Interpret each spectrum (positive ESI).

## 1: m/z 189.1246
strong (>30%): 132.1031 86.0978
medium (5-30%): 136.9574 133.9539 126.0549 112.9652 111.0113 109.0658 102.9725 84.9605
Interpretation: Likely formula C8H16N2O3 ([M+H]+, ion C8H17N2O3+). Class: Carboxylic acids and derivatives. Estimated probability 0.91. Retention 75 s.
Peaks:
86.0978 = C5H12N+
109.0658 = C7H9O+ (loss of CH8N2O2)
126.0549 = C6H8NO2+ (loss of C2H9NO)
132.1031 = C6H14NO2+ (loss of C2H3NO)
Possible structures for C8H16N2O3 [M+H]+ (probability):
Gly-Ile, CCC(C)C(NC(=O)CN)C(=O)O 15%
Gly-Leu, CC(C)CC(NC(=O)CN)C(=O)O 12%
something else 73%

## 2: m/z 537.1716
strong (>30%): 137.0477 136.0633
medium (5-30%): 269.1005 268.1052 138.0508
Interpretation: The ion is C20H25N8O10+. Class: Purine nucleosides. Estimated probability 0.91. Retention 40 s.
Possible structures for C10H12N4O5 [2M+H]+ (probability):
Inosine, O=c1nc[nH]c2c1ncn2C1OC(CO)C(O)C1O 30%
something else 70%

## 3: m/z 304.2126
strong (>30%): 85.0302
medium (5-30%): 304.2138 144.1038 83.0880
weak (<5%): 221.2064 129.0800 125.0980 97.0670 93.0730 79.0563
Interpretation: The ion is C15H30NO5+. Class: Fatty Acyls. Estimated probability 0.95. Retention 142 s.
Peaks:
85.0302 = C4H5O2+
144.1038 = C7H14NO2+
304.2138 = C15H30NO5+ (precursor)

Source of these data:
Source: Mus musculus
Mass spectrometer: maXis
Health: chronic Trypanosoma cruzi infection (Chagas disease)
Material: heart tissue
Data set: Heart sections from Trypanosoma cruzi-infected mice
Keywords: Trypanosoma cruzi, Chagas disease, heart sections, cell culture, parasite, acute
